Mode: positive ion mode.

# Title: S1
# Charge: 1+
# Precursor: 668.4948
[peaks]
59.061 -> 0.03;
89.060 -> 0.17 (C4H9O2+);
133.086 -> 0.14 (C6H13O3+);
177.112 -> 0.03;
184.073 -> 0.09;
245.227 -> 0.03;
263.237 -> 0.02;
307.263 -> 0.14 (C20H35O2+);
323.258 -> 0.03;
324.262 -> 0.03;
325.274 -> 1.00 (C20H37O3+);
326.277 -> 0.05
$$$$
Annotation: C34H70NO11+; most likely C34H66O11 as [M+NH4]+. No structure assigned. (p = 0.91). tR 3022 s.

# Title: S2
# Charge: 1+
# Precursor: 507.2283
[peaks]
184.112 -> 0.27 (C13H14N+);
200.107 -> 0.30 (C13H14NO+);
212.107 -> 1.00 (C14H14NO+);
251.058 -> 0.20 (C15H9NO3+•);
252.066 -> 0.16 (C15H10NO3+);
279.125 -> 0.23 (C18H17NO2+•);
292.097 -> 0.14 (C18H14NO3+);
306.112 -> 0.52 (C19H16NO3+);
307.120 -> 0.46 (C19H17NO3+•);
355.108 -> 0.47 (C22H15N2O3+ (loss of C10H16O));
382.095 -> 0.17 (C23H14N2O4+•);
383.103 -> 0.32 (C23H15N2O4+ (loss of C9H16));
393.160 -> 0.21 (C26H21N2O2+ (loss of C6H10O2));
411.171 -> 0.39 (C26H23N2O3+ (loss of C6H8O));
423.134 -> 0.22 (C26H19N2O4+ (loss of C6H12));
438.158 -> 0.36 (C27H22N2O4+•);
439.165 -> 0.26 (C27H23N2O4+ (loss of C5H8));
451.165 -> 0.25 (C28H23N2O4+ (loss of C4H8))
$$$$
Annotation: C32H31N2O4+; most likely C32H30N2O4 as [M+H]+. No structure assigned. (p = 0.98). tR 3023 s.
Structure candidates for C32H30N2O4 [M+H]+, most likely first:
  0.16 Asterriquinone CT5, CC(C)=CCc1[nH]c2ccccc2c1C1=C(O)C(=O)C(c2c(CC=C(C)C)[nH]c3ccccc23)=C(O)C1=O
  0.07 CC(C)=CCc1ccc2c(C3=C(O)C(=O)C(c4c(CC=C(C)C)[nH]c5ccccc45)=C(O)C3=O)c[nH]c2c1
  0.04 Demethylasterriquinone B1, C=CC(C)(C)c1[nH]c2ccccc2c1C1=C(O)C(=O)C(c2c[nH]c3c(CC=C(C)C)cccc23)=C(O)C1=O
  0.73 none of these

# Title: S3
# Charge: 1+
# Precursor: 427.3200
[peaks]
69.071 -> 0.76 (C5H9+);
81.070 -> 0.17 (C6H9+);
83.086 -> 0.30 (C6H11+);
95.086 -> 0.18 (C7H11+);
111.081 -> 0.19 (C7H11O+);
125.133 -> 0.18 (C9H17+);
163.148 -> 0.27 (C12H19+);
191.107 -> 0.18 (C12H15O2+);
267.174 -> 0.50 (C19H23O+ (loss of C9H20O2));
283.060 -> 0.26;
284.063 -> 0.56;
285.185 -> 0.31 (C19H25O2+ (loss of C9H18O));
302.074 -> 0.20;
381.315 -> 0.30 (C27H41O+ (loss of CH2O2));
391.299 -> 0.48 (C28H39O+ (loss of 2 H2O));
408.298 -> 0.17;
409.310 -> 1.00 (C28H41O2+ (loss of H2O));
427.320 -> 0.77 (C28H43O3+ precursor)
$$$$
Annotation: The ion is C28H43O3+. (p = 0.93). tR 3025 s.
Structure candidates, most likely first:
  0.06 3beta,5alpha,9alpha-trihydroxyergosta-7,22-dien-6-one, CC(C)C(C)C=CC(C)C1CCC2C3=CC(=O)C4(O)CC(O)CCC4(C)C3(O)CCC21C as [M+H-H2O]+
  0.04 CC(C)C(C)C=CC(C)C1CCC2C3=CC(=O)C45CC(O)CCC4(C)C3(CCC21C)O5 as [M+H]+
  0.90 none of these

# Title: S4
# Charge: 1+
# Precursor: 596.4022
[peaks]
72.082 -> 0.70 (C4H10N+);
86.097 -> 0.42 (C5H12N+);
161.092 -> 0.19 (C6H13N2O3+);
185.129 -> 0.25 (C9H17N2O2+);
213.160 -> 0.15 (C11H21N2O2+);
224.164 -> 0.18 (C13H22NO2+);
242.175 -> 0.16 (C13H24NO3+);
295.238 -> 0.11 (C17H31N2O2+);
323.233 -> 1.00;
341.243 -> 0.74 (C18H33N2O4+);
384.285 -> 0.12 (C20H38N3O4+);
412.281 -> 0.17 (C21H38N3O5+ (loss of C9H16N2O2));
436.317 -> 0.31 (C24H42N3O4+ (loss of C6H12N2O3));
438.296 -> 0.10 (C23H40N3O5+ (loss of C7H14N2O2));
454.328 -> 0.45 (C24H44N3O5+ (loss of C6H10N2O2));
455.324 -> 0.12 (C23H43N4O5+ (loss of C7H11NO2));
525.365 -> 0.20 (C27H49N4O6+ (loss of C3H5NO));
551.381 -> 0.10 (C29H51N4O6+ (loss of CH3NO))
$$$$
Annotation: C30H54N5O7+; most likely C30H53N5O7 as [M+H]+. No structure assigned. Likely class: Peptidomimetics. (p = 1.00). tR 3028 s.

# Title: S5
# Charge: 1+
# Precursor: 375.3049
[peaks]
57.071 -> 0.01 (C4H9+);
69.071 -> 0.11 (C5H9+);
83.086 -> 0.05 (C6H11+);
100.112 -> 0.02;
109.102 -> 0.01 (C8H13+);
157.101 -> 0.03 (C12H13+);
163.075 -> 0.02;
195.117 -> 0.02 (C15H15+ (loss of C13H24));
209.133 -> 0.02 (C16H17+ (loss of C12H22));
223.148 -> 0.04 (C17H19+ (loss of C11H20));
235.148 -> 0.01 (C18H19+ (loss of C10H20));
249.164 -> 0.19 (C19H21+ (loss of C9H18));
250.172 -> 0.07 (C19H22+•);
251.179 -> 0.12 (C19H23+ (loss of C9H16));
291.211 -> 0.02 (C22H27+ (loss of C6H12));
305.227 -> 0.02 (C23H29+ (loss of C5H10));
335.126 -> 0.01;
375.304 -> 1.00 (C28H39+ precursor)
$$$$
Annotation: The ion is C28H39+. (p = 1.00). tR 3028 s.

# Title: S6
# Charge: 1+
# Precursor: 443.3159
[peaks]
69.071 -> 1.00 (C5H9+);
81.071 -> 0.18 (C6H9+);
83.086 -> 0.43 (C6H11+);
95.086 -> 0.20 (C7H11+);
100.113 -> 0.21;
125.133 -> 0.26 (C9H17+);
231.138 -> 0.13 (C15H19O2+);
255.174 -> 0.17 (C18H23O+ (loss of C10H20O3));
266.167 -> 0.17 (C19H22O+•);
283.169 -> 0.40 (C19H23O2+ (loss of C9H20O2));
284.177 -> 0.30 (C19H24O2+•);
301.180 -> 0.47 (C19H25O3+ (loss of C9H18O));
315.232 -> 0.12 (C21H31O2+ (loss of C7H12O2));
319.190 -> 0.22 (C19H27O4+ (loss of C9H16));
392.157 -> 0.14;
407.295 -> 0.54 (C28H39O2+ (loss of 2 H2O));
425.305 -> 0.67 (C28H41O3+ (loss of H2O));
443.317 -> 0.41 (C28H43O4+ precursor)
$$$$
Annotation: The ion is C28H43O4+. (p = 1.00). tR 3031 s.

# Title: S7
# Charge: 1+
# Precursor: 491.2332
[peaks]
59.050 -> 0.18 (C3H7O+);
306.113 -> 0.10 (C19H16NO3+ (loss of C13H15N));
323.258 -> 0.12;
339.113 -> 0.22 (C22H15N2O2+ (loss of C10H16O));
366.100 -> 0.28 (C23H14N2O3+•);
367.108 -> 0.25 (C23H15N2O3+ (loss of C9H16));
379.108 -> 0.18 (C24H15N2O3+ (loss of C8H16));
380.115 -> 0.17 (C24H16N2O3+•);
381.123 -> 0.20 (C24H17N2O3+ (loss of C8H14));
392.116 -> 0.10;
393.123 -> 0.35 (C25H17N2O3+ (loss of C7H14));
395.176 -> 0.10 (C26H23N2O2+ (loss of C6H8O));
407.175 -> 0.20 (C27H23N2O2+ (loss of C5H8O));
422.162 -> 1.00 (C27H22N2O3+•);
423.170 -> 0.57 (C27H23N2O3+ (loss of C5H8));
435.170 -> 0.63 (C28H23N2O3+ (loss of C4H8));
449.186 -> 0.39 (C29H25N2O3+ (loss of C3H6));
491.233 -> 0.16 (C32H31N2O3+ precursor)
$$$$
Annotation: The ion is C32H31N2O3+. Likely class: Prenol lipids. (p = 0.99). tR 3034 s.

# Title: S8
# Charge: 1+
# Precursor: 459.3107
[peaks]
69.071 -> 0.90 (C5H9+);
81.070 -> 0.23 (C6H9+);
83.086 -> 0.57 (C6H11+);
89.060 -> 0.16;
99.081 -> 0.20 (C6H11O+);
111.081 -> 0.29 (C7H11O+);
125.133 -> 0.36 (C9H17+);
133.086 -> 0.16;
143.070 -> 0.19 (C7H11O3+);
165.091 -> 0.14 (C10H13O2+);
179.107 -> 0.16 (C11H15O2+);
207.102 -> 0.18 (C12H15O3+);
299.164 -> 0.17 (C19H23O3+ (loss of C9H20O2));
315.180 -> 0.20;
317.175 -> 0.38 (C19H25O4+ (loss of C9H18O));
423.289 -> 0.27 (C28H39O3+ (loss of 2 H2O));
441.300 -> 1.00 (C28H41O4+ (loss of H2O));
459.310 -> 0.35 (C28H43O5+ precursor)
$$$$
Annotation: The ion is C28H43O5+. (p = 1.00). tR 3034 s.

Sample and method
Organism: Aspergillus nidulans
Mass spectrometer: Q Exactive
Preparation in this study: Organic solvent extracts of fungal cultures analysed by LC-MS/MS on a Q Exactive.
Genotype: wild type
Extract: organic solvent extract
Strain: FGSC A4
Title: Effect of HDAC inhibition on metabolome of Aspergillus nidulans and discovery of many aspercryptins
Tags: HDAC inhibition, natural products, Secondary Metabolites, aspercryptin, fellutamide
